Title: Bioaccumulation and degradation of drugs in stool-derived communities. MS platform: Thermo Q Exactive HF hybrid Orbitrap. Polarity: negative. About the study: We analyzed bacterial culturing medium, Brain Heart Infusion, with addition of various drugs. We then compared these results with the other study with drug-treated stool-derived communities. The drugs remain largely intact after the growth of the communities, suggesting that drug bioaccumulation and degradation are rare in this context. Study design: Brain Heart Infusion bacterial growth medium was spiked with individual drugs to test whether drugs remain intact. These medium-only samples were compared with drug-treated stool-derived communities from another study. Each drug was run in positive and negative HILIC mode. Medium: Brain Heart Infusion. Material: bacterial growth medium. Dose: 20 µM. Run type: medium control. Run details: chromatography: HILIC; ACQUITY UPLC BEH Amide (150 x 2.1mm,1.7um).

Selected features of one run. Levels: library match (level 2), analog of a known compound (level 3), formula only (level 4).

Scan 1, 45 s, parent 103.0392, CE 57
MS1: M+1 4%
57.034	79 [C3H5O- (CH2O2 lost)]
58.995	6
59.013	5 [C2H3O2- (C2H4O lost)]
103.039	100 [C4H7O3- precursor]
Which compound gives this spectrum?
Ion formula C4H7O3-; adduct and structure open.

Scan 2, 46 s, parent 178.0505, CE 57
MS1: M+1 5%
98.981	10
113.155	9
134.060	99 [C8H8NO- (CO2 lost)]
136.000	10
178.050	100 [C9H8NO3- precursor]
What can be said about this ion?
C9H8NO3-; most likely C9H9NO3 as [M-H]-. No structure assigned.
Ranked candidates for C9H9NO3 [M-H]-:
4-Acetamidobenzoic acid, CC(=O)Nc1ccc(C(=O)O)cc1, p=36%
Hippuric acid, O=C(O)CNC(=O)c1ccccc1, p=5%
none of these, p=59%

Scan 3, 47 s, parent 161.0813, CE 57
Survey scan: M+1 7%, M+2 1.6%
59.013	20 [C2H3O2-]
71.013	11 [C3H3O2- (C4H10O2 lost)]
71.049	29 [C4H7O- (C3H6O3 lost)]
73.028	4 [C3H5O2- (C4H8O2 lost)]
85.029	9 [C4H5O2- (C3H8O2 lost)]
85.065	7 [C5H9O- (C2H4O3 lost)]
87.008	31 [C3H3O3- (C4H10O lost)]
87.044	10 [C4H7O2- (C3H6O2 lost)]
99.044	62 [C5H7O2- (C2H6O2 lost)]
115.039	27 [C5H7O3- (C2H6O lost)]
115.076	5 [C6H11O2- (CH2O2 lost)]
116.928	4
117.055	36 [C5H9O3- (C2H4O lost)]
131.035	4 [C5H7O4- (C2H6 lost)]
161.081	100 [C7H13O4- precursor]
Best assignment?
Ion formula C7H13O4-; adduct and structure open.

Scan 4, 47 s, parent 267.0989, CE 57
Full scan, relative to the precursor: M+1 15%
66.034	20 [C4H4N-]
71.012	9
109.040	37 [C5H5N2O-]
179.119	68 [C10H15N2O- (C2O4 lost)]
223.108	100 [C11H15N2O3- (CO2 lost)]
267.099	53 [C12H15N2O5- precursor]
Which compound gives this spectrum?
Ion formula C12H15N2O5-; adduct and structure open. Likely class: Carboxylic acids and derivatives.

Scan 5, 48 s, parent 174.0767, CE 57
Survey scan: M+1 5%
84.045	57 [C4H6NO- (C3H6O3 lost)]
86.060	10 [C4H8NO- (C3H4O3 lost)]
87.920	8
88.039	83 [C3H6NO2- (C4H6O2 lost)]
102.055	14 [C4H8NO2- (C3H4O2 lost)]
109.090	7
112.076	7 [C6H10NO- (CH2O3 lost)]
130.087	12 [C6H12NO2- (CO2 lost)]
156.066	9 [C7H10NO3- (H2O lost)]
174.077	100 [C7H12NO4- precursor]
Best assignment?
Ion formula C7H12NO4-; adduct and structure open. Likely class: Carboxylic acids and derivatives.

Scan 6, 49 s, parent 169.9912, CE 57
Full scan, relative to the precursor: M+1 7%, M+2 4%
56.979	46 [C2HS-]
57.975	43 [CNS-]
83.991	3
125.973	2
126.001	100 [C5H4NOS- (CO2 lost)]
What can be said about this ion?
C6H4NO3S-; most likely C6H5NO3S as [M-H]-. No structure assigned.
Ranked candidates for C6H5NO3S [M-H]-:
2-acetyl-1,3-thiazole-4-carboxylic acid, CC(=O)c1nc(C(=O)O)cs1, p=23%
5-acetyl-1,3-thiazole-2-carboxylic acid, CC(=O)c1cnc(C(=O)O)s1, p=4%
2-acetyl-1,3-thiazole-5-carboxylic acid, CC(=O)c1ncc(C(=O)O)s1, p=3%
none of these, p=70%

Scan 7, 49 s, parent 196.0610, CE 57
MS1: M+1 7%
66.034	27 [C4H4N-]
67.093	2
94.029	100 [C5H4NO-]
110.898	2
122.060	16 [C7H8NO- (C2H2O3 lost)]
123.032	5
124.039	11 [C6H6NO2- (C3H4O2 lost)]
150.092	6
152.071	6 [C8H10NO2- (CO2 lost)]
152.108	3
166.050	11 [C8H8NO3- (CH2O lost)]
196.062	7 [C9H10NO4- precursor]
Identity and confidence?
C9H10NO4-; most likely C9H11NO4 as [M-H]-. No structure assigned.
Ranked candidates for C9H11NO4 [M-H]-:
alapyridaine, CC(C(=O)[O-])[n+]1cc(O)ccc1CO, p=6%
2-[2-formyl-5-(hydroxymethyl)pyrrol-1-yl]propanoic acid, CC(C(=O)O)n1c(C=O)ccc1CO (in silico), p=3%
CCn1cc(C(=O)O)c(=O)cc1CO (in silico), p=3%
none of these, p=88%

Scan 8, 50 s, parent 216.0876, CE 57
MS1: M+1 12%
50.973	9
111.009	11 [C5H3O3-]
129.055	11 [C6H9O3- (C3H5NO2 lost)]
142.086	11 [C7H12NO2- (C2H2O3 lost)]
154.087	100 [C8H12NO2- (CH2O3 lost)]
172.097	47 [C8H14NO3- (CO2 lost)]
216.088	12 [C9H14NO5- precursor]
Best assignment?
C9H14NO5-; most likely C9H15NO5 as [M-H]-. No structure assigned.

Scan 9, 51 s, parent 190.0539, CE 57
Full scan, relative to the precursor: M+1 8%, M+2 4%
78.942	2
84.045	27 [C4H6NO-]
98.060	19 [C5H8NO- (C2H4O2S lost)]
100.877	3
101.049	2
101.952	3
112.040	10 [C5H6NO2- (C2H6OS lost)]
142.050	76 [C6H8NO3- (CH4S lost)]
146.072	3
148.043	100 [C5H10NO2S- (C2H2O lost)]
148.073	4
190.054	72 [C7H12NO3S- precursor]
Annotation?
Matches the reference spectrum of N-acetyl-dl-methionine. Formula C7H13NO3S, ion [M-H]-, structure CSCCC(N=C(C)O)C(=O)O.

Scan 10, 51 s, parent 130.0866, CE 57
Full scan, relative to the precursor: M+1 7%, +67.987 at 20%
58.029	15 [C2H4NO- (C4H8O lost)]
88.039	13 [C3H6NO2- (C3H6 lost)]
97.979	5
130.087	100 [C6H12NO2- precursor]
Best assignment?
Ion formula C6H12NO2-; adduct and structure open.

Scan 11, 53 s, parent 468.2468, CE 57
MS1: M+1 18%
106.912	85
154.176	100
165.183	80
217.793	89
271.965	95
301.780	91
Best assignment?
Unknown.

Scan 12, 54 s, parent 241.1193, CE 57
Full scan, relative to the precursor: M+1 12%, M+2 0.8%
57.046	1 [C2H5N2-]
59.013	3 [C2H3O2-]
69.042	1
71.013	7 [C3H3O2-]
82.065	1 [C5H8N-]
82.077	1
84.008	1 [C3H2NO2-]
101.071	1 [C4H9N2O-]
111.019	5 [C4H3N2O2-]
112.027	2
112.039	2 [C5H6NO2-]
124.027	8
129.103	3 [C6H13N2O-]
139.087	2 [C7H11N2O-]
140.059	2
140.071	3 [C7H10NO2-]
142.913	1
153.103	3 [C8H13N2O- (C3H4O3 lost)]
154.123	2 [C9H16NO- (C2HNO3 lost)]
155.082	3 [C7H11N2O2- (C4H6O2 lost)]
168.090	2
169.098	8 [C8H13N2O2- (C3H4O2 lost)]
180.102	1 [C10H14NO2- (CH3NO2 lost)]
181.098	15 [C9H13N2O2- (C2H4O2 lost)]
197.129	19 [C10H17N2O2- (CO2 lost)]
223.107	2 [C11H15N2O3- (H2O lost)]
241.119	100 [C11H17N2O4- precursor]
Identity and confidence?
Ion formula C11H17N2O4-; adduct and structure open.

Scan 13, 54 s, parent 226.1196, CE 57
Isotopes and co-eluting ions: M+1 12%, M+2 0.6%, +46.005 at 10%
70.029	2 [C3H4NO-]
82.029	5 [C4H4NO-]
96.008	10 [C4H2NO2-]
98.024	16 [C4H4NO2-]
110.011	6
111.019	11 [C4H3N2O2-]
114.025	2
127.087	4 [C6H11N2O- (C4H5NO2 lost)]
129.103	8 [C6H13N2O- (C4H3NO2 lost)]
139.087	3 [C7H11N2O- (C3H5NO2 lost)]
140.071	3 [C7H10NO2- (C3H6N2O lost)]
155.082	3 [C7H11N2O2- (C3H5NO lost)]
156.103	2 [C8H14NO2- (C2H2N2O lost)]
165.103	13 [C9H13N2O- (CH3NO2 lost)]
166.086	5 [C9H12NO2- (CH4N2O lost)]
166.100	3
167.082	27 [C8H11N2O2- (C2H5NO lost)]
182.028	5
183.113	14 [C9H15N2O2- (HNCO lost)]
208.109	20 [C10H14N3O2- (H2O lost)]
209.093	5 [C10H13N2O3- (NH3 lost)]
226.120	100 [C10H16N3O3- precursor]
What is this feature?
Ion formula C10H16N3O3-; adduct and structure open. Likely class: Carboxylic acids and derivatives.

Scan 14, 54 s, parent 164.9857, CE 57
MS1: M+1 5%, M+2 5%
64.969	2
79.957	6
80.964	100 [HO3S- (C4H4O2 lost)]
121.029	2
164.986	22 [C4H5O5S- precursor]
What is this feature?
C4H5O5S-; most likely C4H6O5S as [M-H]-. No structure assigned.
Ranked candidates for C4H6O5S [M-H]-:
5-oxooxolane-3-sulfonic acid, O=C1CC(S(=O)(=O)O)CO1, p=20%
5-oxooxolane-2-sulfonic acid, O=C1CCC(S(=O)(=O)O)O1, p=10%
2-oxooxolane-3-sulfonic acid, O=C1OCCC1S(=O)(=O)O, p=4%
none of these, p=66%

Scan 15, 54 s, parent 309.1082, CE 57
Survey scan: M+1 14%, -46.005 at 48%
80.964	30
111.020	21 [C4H3N2O2-]
113.035	32 [C4H5N2O2-]
181.097	22 [C9H13N2O2-]
197.129	20
219.077	66 [C11H11N2O3- (C3H6O3 lost)]
235.932	20
241.119	88
263.102	100 [C13H15N2O4- (CH2O2 lost)]
What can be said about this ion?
Ion formula C14H17N2O6-; adduct and structure open.

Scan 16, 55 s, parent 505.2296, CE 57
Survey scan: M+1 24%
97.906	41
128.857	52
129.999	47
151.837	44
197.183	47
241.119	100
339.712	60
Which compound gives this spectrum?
Unassigned.

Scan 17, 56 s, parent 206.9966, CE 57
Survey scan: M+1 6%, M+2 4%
79.957	12
80.964	100 [HO3S-]
206.997	29 [C6H7O6S- precursor]
What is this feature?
C6H7O6S-; most likely C6H8O6S as [M-H]-. No structure assigned.
Ranked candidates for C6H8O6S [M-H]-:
hydroxy-[5-(hydroxymethyl)furan-2-yl]methanesulfonic acid, O=S(=O)(O)C(O)c1ccc(CO)o1, p=31%
2-(2,5-dioxooxolan-3-yl)ethanesulfonic acid, O=C1CC(CCS(=O)(=O)O)C(=O)O1, p=5%
(4-methyl-2,5-dioxooxolan-3-yl)methanesulfonic acid, CC1C(=O)OC(=O)C1CS(=O)(=O)O, p=5%
4.5-Dimethyl-3-hydroxy-2,5-dihydrofuran-2-one sulfate, CC1=C(OS(=O)(=O)O)C(=O)OC1C, p=3%
none of these, p=56%

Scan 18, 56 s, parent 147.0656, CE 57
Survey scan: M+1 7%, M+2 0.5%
57.033	5 [C3H5O- (C3H6O3 lost)]
65.049	4
71.049	68 [C4H7O- (C2H4O3 lost)]
73.029	9 [C3H5O2- (C3H6O2 lost)]
85.029	54 [C4H5O2- (C2H6O2 lost)]
101.024	20 [C4H5O3- (C2H6O lost)]
102.127	4
103.039	17 [C4H7O3- (C2H4O lost)]
129.054	6 [C6H9O3- (H2O lost)]
147.066	100 [C6H11O4- precursor]
What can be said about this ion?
Ion formula C6H11O4-; adduct and structure open.

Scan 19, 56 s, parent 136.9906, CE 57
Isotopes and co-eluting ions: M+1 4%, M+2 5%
59.013	2
64.969	7 [HO2S- (C3H4O2 lost)]
73.028	4 [C3H5O2- (O2S lost)]
79.956	100
136.991	44 [C3H5O4S- precursor]
What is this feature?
C3H5O4S-; most likely C3H6O4S as [M-H]-. No structure assigned.
Ranked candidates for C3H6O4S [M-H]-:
2-oxopropane-1-sulfonic acid, CC(=O)CS(=O)(=O)O, p=12%
oxiran-2-ylmethanesulfonic acid, O=S(=O)(O)CC1CO1, p=4%
none of these, p=84%

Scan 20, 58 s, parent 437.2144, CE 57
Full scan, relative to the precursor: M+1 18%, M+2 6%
52.967	20
88.039	25 [C3H6NO2-]
146.081	27 [C6H12NO3-]
218.102	100 [C9H16NO5-]
340.081	22
348.843	24
What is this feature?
Ion formula C18H33N2O10-; adduct and structure open.
